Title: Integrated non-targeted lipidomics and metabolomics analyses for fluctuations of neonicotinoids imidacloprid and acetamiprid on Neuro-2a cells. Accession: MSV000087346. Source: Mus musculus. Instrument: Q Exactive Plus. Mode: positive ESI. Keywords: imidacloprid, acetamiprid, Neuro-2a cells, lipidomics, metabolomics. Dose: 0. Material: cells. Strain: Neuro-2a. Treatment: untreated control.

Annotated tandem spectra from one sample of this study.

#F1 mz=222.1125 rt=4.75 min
up to 5%: 59.0737, 60.0815, 120.0527, 163.0753, 174.9870
5 to 20%: 90.9771, 91.0546 [C7H7+], 135.0441 [C8H7O2+ (C4H9NO lost)], 149.0233 [C8H5O3+ (C4H11N lost)], 163.0390 [C9H7O3+ (C3H9N lost)], 179.1261
20 to 50%: 58.0659 [C3H8N+]
over 50%: 119.0494 [C8H7O+], 178.1227 [C11H16NO+ (CO2 lost)], 222.1123 [C12H16NO3+ precursor]
Assignment: Ion formula C12H16NO3+; adduct and structure open. Estimated probability 1.00.
Ranked candidates for C12H16NO3 [M]+: C[N+](C)(C)CC(=O)c1ccc(C(=O)O)cc1 (in silico), p=9% | C[N+](C)(C)C(C(=O)O)C(=O)c1ccccc1 (in silico), p=7% | none of these, p=84%

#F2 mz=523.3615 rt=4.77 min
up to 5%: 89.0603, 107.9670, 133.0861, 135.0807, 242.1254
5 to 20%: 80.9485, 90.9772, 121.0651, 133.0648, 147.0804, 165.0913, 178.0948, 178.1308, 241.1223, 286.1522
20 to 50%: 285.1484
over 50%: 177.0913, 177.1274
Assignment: Unknown.

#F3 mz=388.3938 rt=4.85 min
up to 5%: 67.9443, 89.0602, 92.0581, 133.0858, 214.1592, 297.3347
5 to 20%: 58.0660 [C3H8N+]
20 to 50%: 91.0548 [C7H7+], 296.3312 [C20H42N+ (C7H8 lost)]
over 50%: 388.3936 [C27H50N+ precursor]
Assignment: N-Benzyldimethylstearyl ammonium, CCCCCCCCCCCCCCCCCC[N+](C)(C)Cc1ccccc1 or a close isomer (C27H50N, [M]+). Class: Benzene and substituted derivatives. Estimated probability 0.95.
Ranked candidates for C27H50N [M]+: N-Benzyldimethylstearyl ammonium, CCCCCCCCCCCCCCCCCC[N+](C)(C)Cc1ccccc1, p=95% | none of these, p=5%

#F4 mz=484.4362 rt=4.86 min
up to 5%: 57.0707 [C4H9+], 84.0814, 85.1019 [C6H13+], 107.9671
5 to 20%: 62.0609 [C2H8NO+], 80.9485, 90.9772, 102.0917 [C5H12NO+], 103.0757 [C5H11O2+], 120.0811 [C8H10N+], 123.1171, 129.0912 [C7H13O2+], 300.2897 [C18H38NO2+], 341.3244, 484.4349 [C29H58NO4+ precursor]
20 to 50%: 73.0292 [C3H5O2+], 283.2632 [C18H35O2+]
over 50%: 340.3210 [C21H42NO2+]
Assignment: Best ion formula, uncertain: C29H58NO4+. Estimated probability 0.59.

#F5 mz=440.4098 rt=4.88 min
up to 5%: 67.8947, 80.9485, 81.0704, 83.0864, 90.9774, 184.1698, 284.2665, 301.2928, 384.3460
5 to 20%: 62.0609 [C2H8NO+], 85.0654 [C5H9O+], 102.0918 [C5H12NO+], 123.1171, 300.2897 [C18H38NO2+], 341.3243
20 to 50%: 283.2632 [C18H35O2+], 440.4099 [C27H54NO3+ precursor]
over 50%: 340.3210 [C21H42NO2+]
Assignment: C27H54NO3+; most likely C27H53NO3 as [M+H]+. No structure assigned. Class: Fatty Acyls. Estimated probability 0.96.
Ranked candidates for C27H53NO3 [M+H]+: CCCCCCCCCCCCCCCC(=O)OCCN1C(C)(C)CC(O)CC1(C)C (in silico), p=20% | none of these, p=80%
